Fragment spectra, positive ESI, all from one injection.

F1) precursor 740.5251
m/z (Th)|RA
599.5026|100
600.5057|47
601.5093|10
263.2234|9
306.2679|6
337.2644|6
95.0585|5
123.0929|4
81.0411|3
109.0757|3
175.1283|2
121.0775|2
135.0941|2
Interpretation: [M+H]+ of PE 36:4, C41H74NO8P (rule-based lipid annotation). Observed at 6.1 min.
Peaks: 599.5026 C39H67O4+ (loss of C2H8NO4P)

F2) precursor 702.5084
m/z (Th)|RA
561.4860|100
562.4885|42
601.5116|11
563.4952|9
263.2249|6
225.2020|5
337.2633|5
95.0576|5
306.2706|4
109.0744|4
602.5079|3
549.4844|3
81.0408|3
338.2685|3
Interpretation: Lipid: PE 33:2 (C38H72NO8P, [M+H]+). Observed at 6.6 min.
Peaks: 561.4860 C36H65O4+ (loss of C2H8NO4P)

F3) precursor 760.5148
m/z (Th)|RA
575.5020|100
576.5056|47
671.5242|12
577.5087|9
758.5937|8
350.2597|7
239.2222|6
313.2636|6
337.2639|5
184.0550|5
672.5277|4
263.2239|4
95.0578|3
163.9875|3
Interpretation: Level 3: PS 34:2 | C40H74NO10P | [M+H]+. Observed at 9.2 min.
Peaks: 575.5020 C37H67O4+ (loss of C3H8NO6P)

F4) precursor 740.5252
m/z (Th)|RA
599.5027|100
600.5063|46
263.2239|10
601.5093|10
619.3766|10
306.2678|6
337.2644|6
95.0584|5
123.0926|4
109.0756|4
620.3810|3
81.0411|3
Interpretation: [M+H]+ of PE 36:4, C41H74NO8P (rule-based lipid annotation). Observed at 5.5 min.
Peaks: 263.2239 C17H29NO+• | 599.5027 C39H67O4+ (loss of C2H8NO4P)

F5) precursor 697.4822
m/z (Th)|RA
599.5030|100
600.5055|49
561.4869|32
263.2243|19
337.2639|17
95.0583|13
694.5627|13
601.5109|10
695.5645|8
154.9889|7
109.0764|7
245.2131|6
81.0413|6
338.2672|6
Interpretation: Likely formula C39H69O8P ([M+H]+, ion C39H70O8P+). Likely class: Glycerophospholipids. Observed at 6.6 min.
Peaks: 154.9889 C6H4O3P+ | 561.4869 C36H65O4+ (loss of C3H5O4P) | 599.5030 C39H67O4+ (loss of H3PO4)

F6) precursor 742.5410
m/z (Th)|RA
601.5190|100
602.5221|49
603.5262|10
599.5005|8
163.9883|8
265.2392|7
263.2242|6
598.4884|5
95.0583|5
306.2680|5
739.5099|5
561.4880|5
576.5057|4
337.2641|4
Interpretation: Lipid: PE 36:3 (C41H76NO8P, [M+H]+). Observed at 6.9 min.
Peaks: 561.4880 C36H65O4+ (loss of C5H12NO4P) | 599.5005 C39H67O4+ (loss of C2H10NO4P) | 601.5190 C39H69O4+ (loss of C2H8NO4P)

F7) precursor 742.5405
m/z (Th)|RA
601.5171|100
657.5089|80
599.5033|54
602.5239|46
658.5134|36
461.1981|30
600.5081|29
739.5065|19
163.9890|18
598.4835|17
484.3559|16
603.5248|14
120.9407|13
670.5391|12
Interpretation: Level 3: PE 36:3 | C41H76NO8P | [M+H]+. Observed at 7.5 min.
Peaks: 484.3559 C27H51NO4P+ | 599.5033 C39H67O4+ (loss of C2H10NO4P) | 600.5081 C39H68O4+• | 601.5171 C39H69O4+ (loss of C2H8NO4P) | 602.5239 C35H73NO4P+ (loss of C6H4O4)

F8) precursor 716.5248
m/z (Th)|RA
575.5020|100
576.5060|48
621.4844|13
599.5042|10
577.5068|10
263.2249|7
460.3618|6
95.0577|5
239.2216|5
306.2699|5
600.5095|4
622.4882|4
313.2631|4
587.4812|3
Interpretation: Fragments are those of a phosphatidylethanolamine. Mass fits PE 34:2, C39H74NO8P, as [M+H]+. Observed at 7.4 min.
Peaks: 575.5020 C37H67O4+ (loss of C2H8NO4P) | 621.4844 C34H70O7P+ (loss of C5H5NO)

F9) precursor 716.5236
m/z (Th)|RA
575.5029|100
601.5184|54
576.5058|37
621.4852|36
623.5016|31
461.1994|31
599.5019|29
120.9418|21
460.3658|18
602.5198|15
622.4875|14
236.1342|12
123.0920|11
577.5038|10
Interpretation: phosphatidylethanolamine; PE 34:2; C39H74NO8P; [M+H]+. Observed at 7.9 min.
Peaks: 575.5029 C37H67O4+ (loss of C2H8NO4P) | 621.4852 C34H70O7P+ (loss of C5H5NO) | 623.5016 C34H72O7P+ (loss of C5H3NO)

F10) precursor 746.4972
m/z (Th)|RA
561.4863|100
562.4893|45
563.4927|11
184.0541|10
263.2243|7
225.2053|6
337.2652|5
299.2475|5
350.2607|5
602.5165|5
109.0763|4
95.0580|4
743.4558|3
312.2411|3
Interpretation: Level 3: PS 33:2 | C39H72NO10P | [M+H]+. Sum composition; the individual chains are not resolved. Observed at 6.4 min.
Peaks: 561.4863 C36H65O4+ (loss of C3H8NO6P) | 602.5165 C38H68NO4+ (loss of CH5O6P)

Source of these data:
Sample origin: Fistulina hepatica
Instrument: impact HD
Extract: methanol
Material: mushroom fruiting body tissue
Setting: wild collected, mushroom festival, rural
Title: Mount Pisgah Mushrooms 2019 Samples
